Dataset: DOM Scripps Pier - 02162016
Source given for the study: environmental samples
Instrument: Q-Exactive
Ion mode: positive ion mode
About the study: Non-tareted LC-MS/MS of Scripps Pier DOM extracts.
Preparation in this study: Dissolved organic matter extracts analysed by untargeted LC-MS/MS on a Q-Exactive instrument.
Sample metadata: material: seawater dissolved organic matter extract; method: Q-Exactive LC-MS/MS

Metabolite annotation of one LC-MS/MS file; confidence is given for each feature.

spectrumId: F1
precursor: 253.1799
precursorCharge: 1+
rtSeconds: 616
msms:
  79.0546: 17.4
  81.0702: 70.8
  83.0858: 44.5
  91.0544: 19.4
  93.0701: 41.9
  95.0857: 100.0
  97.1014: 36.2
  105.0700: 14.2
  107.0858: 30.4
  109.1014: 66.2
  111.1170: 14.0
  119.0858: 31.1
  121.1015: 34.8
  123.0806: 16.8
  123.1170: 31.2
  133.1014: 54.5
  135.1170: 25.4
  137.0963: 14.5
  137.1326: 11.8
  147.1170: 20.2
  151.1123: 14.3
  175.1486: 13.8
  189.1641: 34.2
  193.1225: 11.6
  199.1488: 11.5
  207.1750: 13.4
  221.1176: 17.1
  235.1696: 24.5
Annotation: Ion formula C15H25O3+; adduct and structure open.
Peaks:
235.1696: C15H23O2+
207.1750: C14H23O+
199.1488: C15H19+
193.1225: C12H17O2+
189.1641: C14H21+
175.1486: C13H19+
151.1123: C10H15O+
147.1170: C11H15+
137.1326: C10H17+
137.0963: C9H13O+
135.1170: C10H15+
133.1014: C10H13+
123.1170: C9H15+
123.0806: C8H11O+
121.1015: C9H13+
119.0858: C9H11+
111.1170: C8H15+
109.1014: C8H13+
107.0858: C8H11+
105.0700: C8H9+
97.1014: C7H13+
95.0857: C7H11+
93.0701: C7H9+
91.0544: C7H7+
83.0858: C6H11+
81.0702: C6H9+
79.0546: C6H7+

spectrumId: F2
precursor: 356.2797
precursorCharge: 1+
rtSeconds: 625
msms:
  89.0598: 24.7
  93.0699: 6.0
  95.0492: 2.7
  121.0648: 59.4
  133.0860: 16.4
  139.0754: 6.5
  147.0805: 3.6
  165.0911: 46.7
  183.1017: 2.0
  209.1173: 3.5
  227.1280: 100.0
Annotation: Ion formula C20H38NO4+; adduct and structure open. Class: Benzene and substituted derivatives.
Peaks:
227.1280: C12H19O4+
165.0911: C10H13O2+
139.0754: C8H11O2+
121.0648: C8H9O+
93.0699: C7H9+

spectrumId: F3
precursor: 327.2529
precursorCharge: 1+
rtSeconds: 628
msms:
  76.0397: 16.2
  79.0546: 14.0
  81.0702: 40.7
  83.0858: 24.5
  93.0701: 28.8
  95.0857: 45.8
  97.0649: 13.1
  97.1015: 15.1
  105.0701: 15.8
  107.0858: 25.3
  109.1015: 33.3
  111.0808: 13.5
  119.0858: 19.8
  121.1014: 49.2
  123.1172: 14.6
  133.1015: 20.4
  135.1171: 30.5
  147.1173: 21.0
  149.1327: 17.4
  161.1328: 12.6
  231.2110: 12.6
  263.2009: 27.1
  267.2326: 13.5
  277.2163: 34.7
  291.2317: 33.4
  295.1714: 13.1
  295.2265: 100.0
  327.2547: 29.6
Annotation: C19H35O4+; most likely C19H34O4 as [M+H]+. No structure assigned.
Peaks:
327.2547: precursor
295.2265: C18H31O3+
291.2317: C19H31O2+
277.2163: C18H29O2+
267.2326: C17H31O2+
263.2009: C17H27O2+
231.2110: C17H27+
161.1328: C12H17+
149.1327: C11H17+
147.1173: C11H15+
135.1171: C10H15+
133.1015: C10H13+
123.1172: C9H15+
121.1014: C9H13+
119.0858: C9H11+
111.0808: C7H11O+
109.1015: C8H13+
107.0858: C8H11+
105.0701: C8H9+
97.1015: C7H13+
97.0649: C6H9O+
95.0857: C7H11+
93.0701: C7H9+
83.0858: C6H11+
81.0702: C6H9+
79.0546: C6H7+

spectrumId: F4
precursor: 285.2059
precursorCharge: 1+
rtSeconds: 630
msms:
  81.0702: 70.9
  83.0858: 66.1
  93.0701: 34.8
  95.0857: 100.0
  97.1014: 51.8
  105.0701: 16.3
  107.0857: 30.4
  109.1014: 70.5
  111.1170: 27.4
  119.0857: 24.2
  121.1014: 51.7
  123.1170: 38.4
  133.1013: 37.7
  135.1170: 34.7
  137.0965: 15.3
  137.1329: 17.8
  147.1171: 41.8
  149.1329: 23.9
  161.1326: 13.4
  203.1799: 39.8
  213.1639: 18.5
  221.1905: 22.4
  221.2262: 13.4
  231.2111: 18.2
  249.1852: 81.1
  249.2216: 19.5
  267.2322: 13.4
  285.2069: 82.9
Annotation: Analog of 8-hydroxy-8-(3-octyloxiran-2-yl)octanoic acid (CCCCCCCCC1OC1C(O)CCCCCCC(=O)O); mass difference -30.0470, -C2H6. Ion C16H29O4+, neutral C16H28O4. The link is tentative.
Peaks:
285.2069: precursor
249.1852: C16H25O2+
221.1905: C15H25O+
213.1639: C16H21+
203.1799: C15H23+
149.1329: C11H17+
147.1171: C11H15+
137.1329: C10H17+
137.0965: C9H13O+
135.1170: C10H15+
123.1170: C9H15+
121.1014: C9H13+
119.0857: C9H11+
109.1014: C8H13+
107.0857: C8H11+
105.0701: C8H9+
97.1014: C7H13+
95.0857: C7H11+
93.0701: C7H9+
83.0858: C6H11+
81.0702: C6H9+

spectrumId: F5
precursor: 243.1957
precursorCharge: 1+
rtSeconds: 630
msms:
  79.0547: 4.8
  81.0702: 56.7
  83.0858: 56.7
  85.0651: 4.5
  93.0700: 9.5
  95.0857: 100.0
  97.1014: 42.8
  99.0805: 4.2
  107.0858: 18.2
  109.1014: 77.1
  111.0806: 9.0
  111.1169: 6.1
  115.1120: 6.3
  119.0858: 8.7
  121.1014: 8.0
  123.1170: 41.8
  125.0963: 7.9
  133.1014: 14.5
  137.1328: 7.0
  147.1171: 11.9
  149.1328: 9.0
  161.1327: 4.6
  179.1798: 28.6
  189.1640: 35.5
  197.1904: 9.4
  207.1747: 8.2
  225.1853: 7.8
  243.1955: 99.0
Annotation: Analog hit: Brassylic acid | O=C(O)CCCCCCCCCCCC(=O)O | [M+H-H2O]+ | delta +16.0313 | +CH4. That gives C14H27O3+. The scaffold is a hypothesis.
Peaks:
243.1955: precursor
225.1853: C14H25O2+
207.1747: C14H23O+
197.1904: C13H25O+
189.1640: C14H21+
179.1798: C13H23+
161.1327: C12H17+
149.1328: C11H17+
147.1171: C11H15+
137.1328: C10H17+
133.1014: C10H13+
125.0963: C8H13O+
123.1170: C9H15+
121.1014: C9H13+
119.0858: C9H11+
115.1120: C7H15O+
111.1169: C8H15+
111.0806: C7H11O+
109.1014: C8H13+
107.0858: C8H11+
99.0805: C6H11O+
97.1014: C7H13+
95.0857: C7H11+
93.0700: C7H9+
85.0651: C5H9O+
83.0858: C6H11+
81.0702: C6H9+
79.0547: C6H7+

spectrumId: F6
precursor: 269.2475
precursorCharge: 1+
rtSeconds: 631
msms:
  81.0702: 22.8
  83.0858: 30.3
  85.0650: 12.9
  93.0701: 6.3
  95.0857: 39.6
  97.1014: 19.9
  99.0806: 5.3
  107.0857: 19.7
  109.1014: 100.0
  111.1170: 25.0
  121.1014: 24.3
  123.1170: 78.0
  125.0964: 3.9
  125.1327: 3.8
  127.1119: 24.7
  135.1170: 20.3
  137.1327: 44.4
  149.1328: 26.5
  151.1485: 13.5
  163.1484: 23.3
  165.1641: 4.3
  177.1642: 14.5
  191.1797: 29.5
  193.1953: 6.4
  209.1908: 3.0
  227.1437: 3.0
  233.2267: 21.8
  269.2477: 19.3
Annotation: C17H33O2+; most likely C17H32O2 as [M+H]+. No structure assigned.
Peaks:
269.2477: precursor
233.2267: C17H29+
193.1953: C14H25+
191.1797: C14H23+
165.1641: C12H21+
151.1485: C11H19+
137.1327: C10H17+
135.1170: C10H15+
127.1119: C8H15O+
123.1170: C9H15+
121.1014: C9H13+
111.1170: C8H15+
109.1014: C8H13+
107.0857: C8H11+
99.0806: C6H11O+
97.1014: C7H13+
95.0857: C7H11+
93.0701: C7H9+
85.0650: C5H9O+
83.0858: C6H11+
81.0702: C6H9+

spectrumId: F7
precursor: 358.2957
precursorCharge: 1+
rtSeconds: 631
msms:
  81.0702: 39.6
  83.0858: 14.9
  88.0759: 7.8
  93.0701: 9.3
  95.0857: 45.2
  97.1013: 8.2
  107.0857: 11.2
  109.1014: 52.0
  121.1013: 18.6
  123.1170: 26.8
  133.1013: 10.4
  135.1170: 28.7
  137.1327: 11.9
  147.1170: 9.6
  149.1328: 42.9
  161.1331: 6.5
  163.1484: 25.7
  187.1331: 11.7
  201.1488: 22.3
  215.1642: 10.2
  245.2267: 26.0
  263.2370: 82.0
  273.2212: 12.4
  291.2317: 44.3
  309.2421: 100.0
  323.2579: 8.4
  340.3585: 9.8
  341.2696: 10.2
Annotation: Ion formula C20H40NO4+; adduct and structure open.
Peaks:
341.2696: C20H37O4+
323.2579: C20H35O3+
309.2421: C19H33O3+
291.2317: C19H31O2+
273.2212: C19H29O+
263.2370: C18H31O+
245.2267: C18H29+
215.1642: C12H23O3+
201.1488: C11H21O3+
187.1331: C10H19O3+
163.1484: C12H19+
161.1331: C12H17+
149.1328: C11H17+
147.1170: C11H15+
137.1327: C10H17+
135.1170: C10H15+
133.1013: C10H13+
123.1170: C9H15+
121.1013: C9H13+
109.1014: C8H13+
107.0857: C8H11+
97.1013: C7H13+
95.0857: C7H11+
93.0701: C7H9+
83.0858: C6H11+
81.0702: C6H9+

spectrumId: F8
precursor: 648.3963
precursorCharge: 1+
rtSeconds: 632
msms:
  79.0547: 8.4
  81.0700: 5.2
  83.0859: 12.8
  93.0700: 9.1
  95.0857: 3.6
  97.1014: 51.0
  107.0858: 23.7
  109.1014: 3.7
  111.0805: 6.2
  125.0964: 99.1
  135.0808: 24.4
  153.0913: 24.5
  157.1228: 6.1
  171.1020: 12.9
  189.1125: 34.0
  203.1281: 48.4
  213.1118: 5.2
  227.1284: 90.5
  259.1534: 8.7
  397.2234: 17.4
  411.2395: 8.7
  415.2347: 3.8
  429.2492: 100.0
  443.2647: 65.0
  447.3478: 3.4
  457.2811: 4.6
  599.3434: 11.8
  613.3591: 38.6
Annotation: C32H58NO12+; most likely C32H54O12 as [M+NH4]+. No structure assigned.
Peaks:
613.3591: C32H53O11+
599.3434: C31H51O11+
457.2811: C24H41O8+
443.2647: C23H39O8+
429.2492: C22H37O8+
411.2395: C22H35O7+
397.2234: C21H33O7+
259.1534: C13H23O5+
227.1284: C12H19O4+
213.1118: C11H17O4+
203.1281: C10H19O4+
189.1125: C9H17O4+
171.1020: C9H15O3+
157.1228: C9H17O2+
153.0913: C9H13O2+
135.0808: C9H11O+
125.0964: C8H13O+
111.0805: C7H11O+
107.0858: C8H11+
97.1014: C7H13+
93.0700: C7H9+
83.0859: C6H11+
81.0700: C6H9+
79.0547: C6H7+

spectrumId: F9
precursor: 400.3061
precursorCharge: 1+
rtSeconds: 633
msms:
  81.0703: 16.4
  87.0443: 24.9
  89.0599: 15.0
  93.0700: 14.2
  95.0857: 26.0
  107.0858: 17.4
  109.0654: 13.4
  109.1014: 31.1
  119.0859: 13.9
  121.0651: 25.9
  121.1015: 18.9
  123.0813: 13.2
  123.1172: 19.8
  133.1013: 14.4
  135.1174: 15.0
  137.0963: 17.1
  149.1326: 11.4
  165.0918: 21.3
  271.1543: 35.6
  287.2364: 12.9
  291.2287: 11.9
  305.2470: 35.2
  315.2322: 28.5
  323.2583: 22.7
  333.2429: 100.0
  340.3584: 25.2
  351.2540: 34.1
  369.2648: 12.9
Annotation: C22H42NO5+; most likely C22H38O5 as [M+NH4]+. No structure assigned.
Structure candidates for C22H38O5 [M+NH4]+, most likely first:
COC(=O)C1C(CCCCCCCCCCCCCC(C)=O)OC(=O)C1C: 7%
methyl 9,12,15-triformyloctadecanoate, CCCC(C=O)CCC(C=O)CCC(C=O)CCCCCCCC(=O)OC: 6%
something else: 87%
Peaks:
369.2648: C21H37O5+
351.2540: C21H35O4+
333.2429: C21H33O3+
323.2583: C20H35O3+
315.2322: C21H31O2+
305.2470: C20H33O2+
287.2364: C20H31O+
271.1543: C14H23O5+
165.0918: C10H13O2+
149.1326: C11H17+
137.0963: C9H13O+
135.1174: C10H15+
133.1013: C10H13+
123.1172: C9H15+
123.0813: C8H11O+
121.1015: C9H13+
121.0651: C8H9O+
119.0859: C9H11+
109.1014: C8H13+
109.0654: C7H9O+
107.0858: C8H11+
95.0857: C7H11+
93.0700: C7H9+
87.0443: C4H7O2+
81.0703: C6H9+

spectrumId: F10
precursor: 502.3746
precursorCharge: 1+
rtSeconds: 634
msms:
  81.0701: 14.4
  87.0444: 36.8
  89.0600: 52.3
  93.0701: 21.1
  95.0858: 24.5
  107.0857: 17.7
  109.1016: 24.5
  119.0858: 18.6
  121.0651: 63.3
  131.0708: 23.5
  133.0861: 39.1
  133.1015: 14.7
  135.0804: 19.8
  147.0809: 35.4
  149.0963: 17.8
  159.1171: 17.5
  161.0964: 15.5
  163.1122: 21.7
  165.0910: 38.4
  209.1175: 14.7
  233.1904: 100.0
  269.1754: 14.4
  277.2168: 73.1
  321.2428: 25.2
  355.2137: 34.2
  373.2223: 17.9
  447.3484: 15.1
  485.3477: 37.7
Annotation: C27H52NO7+; most likely C27H48O7 as [M+NH4]+. No structure assigned.
Peaks:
485.3477: C27H49O7+
373.2223: C19H33O7+
269.1754: C15H25O4+
233.1904: C16H25O+
209.1175: C12H17O3+
165.0910: C10H13O2+
163.1122: C11H15O+
161.0964: C11H13O+
159.1171: C12H15+
149.0963: C10H13O+
147.0809: C10H11O+
135.0804: C9H11O+
133.1015: C10H13+
131.0708: C6H11O3+
121.0651: C8H9O+
119.0858: C9H11+
109.1016: C8H13+
107.0857: C8H11+
95.0858: C7H11+
93.0701: C7H9+
87.0444: C4H7O2+
81.0701: C6H9+

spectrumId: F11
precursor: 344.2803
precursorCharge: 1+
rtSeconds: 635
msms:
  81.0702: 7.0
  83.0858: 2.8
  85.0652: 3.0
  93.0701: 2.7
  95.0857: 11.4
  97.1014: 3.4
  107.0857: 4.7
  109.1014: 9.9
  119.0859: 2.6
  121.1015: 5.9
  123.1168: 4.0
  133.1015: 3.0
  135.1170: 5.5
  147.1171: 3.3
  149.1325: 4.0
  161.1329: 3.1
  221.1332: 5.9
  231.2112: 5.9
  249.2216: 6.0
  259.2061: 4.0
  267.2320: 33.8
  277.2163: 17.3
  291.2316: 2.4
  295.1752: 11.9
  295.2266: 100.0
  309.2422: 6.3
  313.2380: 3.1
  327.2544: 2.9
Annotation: C19H38NO4+; most likely C19H34O4 as [M+NH4]+. No structure assigned.
Peaks:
309.2422: C19H33O3+
295.2266: C18H31O3+
277.2163: C18H29O2+
267.2320: C17H31O2+
259.2061: C18H27O+
249.2216: C17H29O+
231.2112: C17H27+
135.1170: C10H15+
123.1168: C9H15+
121.1015: C9H13+
109.1014: C8H13+
107.0857: C8H11+
95.0857: C7H11+
81.0702: C6H9+

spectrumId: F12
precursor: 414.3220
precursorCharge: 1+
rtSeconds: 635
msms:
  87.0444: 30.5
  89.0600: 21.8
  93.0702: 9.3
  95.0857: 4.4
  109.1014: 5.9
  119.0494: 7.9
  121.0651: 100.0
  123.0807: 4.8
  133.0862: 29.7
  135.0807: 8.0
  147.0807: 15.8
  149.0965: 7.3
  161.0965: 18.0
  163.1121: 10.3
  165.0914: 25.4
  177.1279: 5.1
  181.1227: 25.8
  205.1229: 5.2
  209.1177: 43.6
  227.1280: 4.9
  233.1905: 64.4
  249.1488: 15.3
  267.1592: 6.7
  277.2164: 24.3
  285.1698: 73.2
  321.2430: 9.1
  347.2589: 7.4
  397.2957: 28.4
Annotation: C23H44NO5+; most likely C23H40O5 as [M+NH4]+. No structure assigned.
Peaks:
397.2957: C23H41O5+
347.2589: C22H35O3+
321.2430: C20H33O3+
285.1698: C15H25O5+
227.1280: C12H19O4+
209.1177: C12H17O3+
205.1229: C13H17O2+
181.1227: C11H17O2+
177.1279: C12H17O+
165.0914: C10H13O2+
163.1121: C11H15O+
161.0965: C11H13O+
149.0965: C10H13O+
147.0807: C10H11O+
135.0807: C9H11O+
123.0807: C8H11O+
121.0651: C8H9O+
119.0494: C8H7O+
109.1014: C8H13+
95.0857: C7H11+
93.0702: C7H9+
87.0444: C4H7O2+

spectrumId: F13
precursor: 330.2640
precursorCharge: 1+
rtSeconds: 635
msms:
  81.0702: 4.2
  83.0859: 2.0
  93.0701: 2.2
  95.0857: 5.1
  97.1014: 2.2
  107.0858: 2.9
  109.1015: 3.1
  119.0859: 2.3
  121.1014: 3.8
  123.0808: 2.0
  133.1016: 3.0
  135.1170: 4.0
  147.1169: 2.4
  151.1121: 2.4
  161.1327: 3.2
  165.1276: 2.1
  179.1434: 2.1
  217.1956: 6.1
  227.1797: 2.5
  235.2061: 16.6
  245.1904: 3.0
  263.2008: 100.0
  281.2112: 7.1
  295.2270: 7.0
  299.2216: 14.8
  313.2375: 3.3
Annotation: Ion formula C18H36NO4+; adduct and structure open.
Peaks:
299.2216: C17H31O4+
295.2270: C18H31O3+
281.2112: C17H29O3+
263.2008: C17H27O2+
235.2061: C16H27O+
217.1956: C16H25+
135.1170: C10H15+
95.0857: C7H11+
81.0702: C6H9+

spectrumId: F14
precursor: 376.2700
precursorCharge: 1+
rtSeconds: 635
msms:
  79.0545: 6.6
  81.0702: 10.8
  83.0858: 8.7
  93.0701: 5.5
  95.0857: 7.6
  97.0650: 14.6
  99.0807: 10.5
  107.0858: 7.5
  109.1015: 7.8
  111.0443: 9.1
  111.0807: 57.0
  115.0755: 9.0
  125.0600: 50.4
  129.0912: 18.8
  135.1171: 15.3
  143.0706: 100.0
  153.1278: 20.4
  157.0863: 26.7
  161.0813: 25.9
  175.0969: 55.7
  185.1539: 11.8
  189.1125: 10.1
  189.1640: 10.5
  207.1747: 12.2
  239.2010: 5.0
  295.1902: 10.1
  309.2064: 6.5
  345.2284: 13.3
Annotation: C19H38NO6+; most likely C19H34O6 as [M+NH4]+. No structure assigned.
Peaks:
345.2284: C18H33O6+
309.2064: C18H29O4+
295.1902: C17H27O4+
239.2010: C15H27O2+
189.1640: C14H21+
189.1125: C9H17O4+
185.1539: C11H21O2+
175.0969: C8H15O4+
161.0813: C7H13O4+
157.0863: C8H13O3+
153.1278: C10H17O+
143.0706: C7H11O3+
135.1171: C10H15+
129.0912: C7H13O2+
125.0600: C7H9O2+
115.0755: C6H11O2+
111.0807: C7H11O+
111.0443: C6H7O2+
109.1015: C8H13+
107.0858: C8H11+
99.0807: C6H11O+
97.0650: C6H9O+
95.0857: C7H11+
93.0701: C7H9+
83.0858: C6H11+
81.0702: C6H9+
79.0545: C6H7+

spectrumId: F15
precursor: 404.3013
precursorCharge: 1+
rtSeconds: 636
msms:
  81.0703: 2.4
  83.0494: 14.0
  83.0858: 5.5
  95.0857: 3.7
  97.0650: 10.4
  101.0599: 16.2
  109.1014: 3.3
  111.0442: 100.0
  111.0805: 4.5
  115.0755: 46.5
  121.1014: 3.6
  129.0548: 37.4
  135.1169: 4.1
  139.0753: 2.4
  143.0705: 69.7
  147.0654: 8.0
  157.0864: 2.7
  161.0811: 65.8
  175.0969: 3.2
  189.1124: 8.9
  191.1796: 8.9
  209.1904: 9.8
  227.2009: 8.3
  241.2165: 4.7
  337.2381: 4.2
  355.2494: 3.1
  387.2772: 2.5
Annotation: C21H42NO6+; most likely C21H38O6 as [M+NH4]+. No structure assigned.
Peaks:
337.2381: C20H33O4+
241.2165: C15H29O2+
227.2009: C14H27O2+
209.1904: C14H25O+
191.1796: C14H23+
189.1124: C9H17O4+
161.0811: C7H13O4+
147.0654: C6H11O4+
143.0705: C7H11O3+
135.1169: C10H15+
129.0548: C6H9O3+
115.0755: C6H11O2+
111.0805: C7H11O+
111.0442: C6H7O2+
101.0599: C5H9O2+
97.0650: C6H9O+
83.0858: C6H11+
83.0494: C5H7O+

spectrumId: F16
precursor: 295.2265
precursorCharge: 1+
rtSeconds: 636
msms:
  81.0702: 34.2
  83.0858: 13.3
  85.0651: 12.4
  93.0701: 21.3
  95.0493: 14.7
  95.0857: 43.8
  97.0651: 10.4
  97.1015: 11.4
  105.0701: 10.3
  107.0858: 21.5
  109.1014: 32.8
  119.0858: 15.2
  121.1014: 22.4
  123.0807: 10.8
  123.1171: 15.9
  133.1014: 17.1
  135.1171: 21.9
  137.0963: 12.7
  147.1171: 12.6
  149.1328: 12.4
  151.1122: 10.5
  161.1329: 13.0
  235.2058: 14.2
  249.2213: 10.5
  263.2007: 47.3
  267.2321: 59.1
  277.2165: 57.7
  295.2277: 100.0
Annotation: Ion formula C18H31O3+; adduct and structure open.
Peaks:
295.2277: precursor
277.2165: C18H29O2+
267.2321: C17H31O2+
263.2007: C17H27O2+
249.2213: C17H29O+
235.2058: C16H27O+
161.1329: C12H17+
151.1122: C10H15O+
149.1328: C11H17+
147.1171: C11H15+
137.0963: C9H13O+
135.1171: C10H15+
133.1014: C10H13+
123.1171: C9H15+
123.0807: C8H11O+
121.1014: C9H13+
119.0858: C9H11+
109.1014: C8H13+
107.0858: C8H11+
105.0701: C8H9+
97.1015: C7H13+
97.0651: C6H9O+
95.0857: C7H11+
95.0493: C6H7O+
93.0701: C7H9+
85.0651: C5H9O+
83.0858: C6H11+
81.0702: C6H9+

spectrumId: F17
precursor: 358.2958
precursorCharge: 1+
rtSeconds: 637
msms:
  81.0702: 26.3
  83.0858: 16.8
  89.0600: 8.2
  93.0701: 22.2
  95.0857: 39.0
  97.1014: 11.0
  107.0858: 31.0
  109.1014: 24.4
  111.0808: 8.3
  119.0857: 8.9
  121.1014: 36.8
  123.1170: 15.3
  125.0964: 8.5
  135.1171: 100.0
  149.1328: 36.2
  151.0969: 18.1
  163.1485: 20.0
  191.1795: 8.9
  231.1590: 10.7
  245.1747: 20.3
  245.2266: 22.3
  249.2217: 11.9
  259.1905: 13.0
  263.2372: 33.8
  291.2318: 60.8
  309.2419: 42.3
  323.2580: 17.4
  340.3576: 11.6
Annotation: Ion formula C20H40NO4+; adduct and structure open.
Peaks:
323.2580: C20H35O3+
309.2419: C19H33O3+
291.2318: C19H31O2+
263.2372: C18H31O+
259.1905: C14H27O4+
249.2217: C17H29O+
245.2266: C18H29+
245.1747: C13H25O4+
231.1590: C12H23O4+
191.1795: C14H23+
163.1485: C12H19+
151.0969: C6H15O4+
149.1328: C11H17+
135.1171: C10H15+
125.0964: C8H13O+
123.1170: C9H15+
121.1014: C9H13+
119.0857: C9H11+
111.0808: C7H11O+
109.1014: C8H13+
107.0858: C8H11+
97.1014: C7H13+
95.0857: C7H11+
93.0701: C7H9+
83.0858: C6H11+
81.0702: C6H9+

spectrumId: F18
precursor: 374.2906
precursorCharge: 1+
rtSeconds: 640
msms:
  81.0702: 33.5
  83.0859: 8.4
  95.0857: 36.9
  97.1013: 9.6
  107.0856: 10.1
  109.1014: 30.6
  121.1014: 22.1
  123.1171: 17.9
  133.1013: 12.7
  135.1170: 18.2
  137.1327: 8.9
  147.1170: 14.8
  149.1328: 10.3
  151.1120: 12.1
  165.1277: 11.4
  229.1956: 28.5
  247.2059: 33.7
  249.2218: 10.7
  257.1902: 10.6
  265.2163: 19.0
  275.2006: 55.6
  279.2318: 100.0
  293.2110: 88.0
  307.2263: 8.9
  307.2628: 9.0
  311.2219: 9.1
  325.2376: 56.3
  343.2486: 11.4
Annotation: Ion formula C20H40NO5+; adduct and structure open.
Peaks:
343.2486: C19H35O5+
325.2376: C19H33O4+
311.2219: C18H31O4+
307.2263: C19H31O3+
293.2110: C18H29O3+
279.2318: C18H31O2+
275.2006: C18H27O2+
265.2163: C17H29O2+
257.1902: C18H25O+
249.2218: C17H29O+
247.2059: C17H27O+
229.1956: C17H25+
165.1277: C11H17O+
151.1120: C10H15O+
149.1328: C11H17+
147.1170: C11H15+
137.1327: C10H17+
135.1170: C10H15+
133.1013: C10H13+
123.1171: C9H15+
121.1014: C9H13+
109.1014: C8H13+
107.0856: C8H11+
97.1013: C7H13+
95.0857: C7H11+
83.0859: C6H11+
81.0702: C6H9+

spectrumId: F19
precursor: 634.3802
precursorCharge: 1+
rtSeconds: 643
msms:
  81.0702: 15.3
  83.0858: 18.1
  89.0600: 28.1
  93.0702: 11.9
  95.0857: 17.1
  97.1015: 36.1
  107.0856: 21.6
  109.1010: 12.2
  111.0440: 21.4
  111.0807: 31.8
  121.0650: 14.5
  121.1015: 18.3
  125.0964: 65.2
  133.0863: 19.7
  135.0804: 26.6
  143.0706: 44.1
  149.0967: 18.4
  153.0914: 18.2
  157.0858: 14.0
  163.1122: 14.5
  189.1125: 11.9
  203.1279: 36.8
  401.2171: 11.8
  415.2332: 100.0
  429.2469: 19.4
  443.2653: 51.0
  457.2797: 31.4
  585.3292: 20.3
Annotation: C31H56NO12+; most likely C31H52O12 as [M+NH4]+. No structure assigned.
Peaks:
585.3292: C30H49O11+
457.2797: C24H41O8+
443.2653: C23H39O8+
415.2332: C21H35O8+
401.2171: C20H33O8+
203.1279: C10H19O4+
189.1125: C9H17O4+
163.1122: C11H15O+
157.0858: C8H13O3+
153.0914: C9H13O2+
149.0967: C10H13O+
143.0706: C7H11O3+
135.0804: C9H11O+
133.0863: C6H13O3+
125.0964: C8H13O+
121.1015: C9H13+
121.0650: C8H9O+
111.0807: C7H11O+
111.0440: C6H7O2+
109.1010: C8H13+
107.0856: C8H11+
97.1015: C7H13+
95.0857: C7H11+
93.0702: C7H9+
89.0600: C4H9O2+
83.0858: C6H11+
81.0702: C6H9+

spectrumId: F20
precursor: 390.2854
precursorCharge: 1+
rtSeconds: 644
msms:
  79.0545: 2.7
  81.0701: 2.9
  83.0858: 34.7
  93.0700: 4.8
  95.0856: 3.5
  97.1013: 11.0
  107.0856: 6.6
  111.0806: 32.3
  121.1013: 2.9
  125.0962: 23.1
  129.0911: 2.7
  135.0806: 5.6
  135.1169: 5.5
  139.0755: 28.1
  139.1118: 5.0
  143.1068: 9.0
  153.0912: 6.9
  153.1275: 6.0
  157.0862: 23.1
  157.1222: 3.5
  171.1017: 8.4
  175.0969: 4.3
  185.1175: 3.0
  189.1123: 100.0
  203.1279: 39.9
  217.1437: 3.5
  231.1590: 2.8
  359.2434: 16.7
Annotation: Ion formula C20H40NO6+; adduct and structure open.
Peaks:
359.2434: C19H35O6+
203.1279: C10H19O4+
189.1123: C9H17O4+
175.0969: C8H15O4+
171.1017: C9H15O3+
157.0862: C8H13O3+
153.1275: C10H17O+
153.0912: C9H13O2+
143.1068: C8H15O2+
139.1118: C9H15O+
139.0755: C8H11O2+
135.1169: C10H15+
135.0806: C9H11O+
125.0962: C8H13O+
111.0806: C7H11O+
107.0856: C8H11+
97.1013: C7H13+
93.0700: C7H9+
83.0858: C6H11+
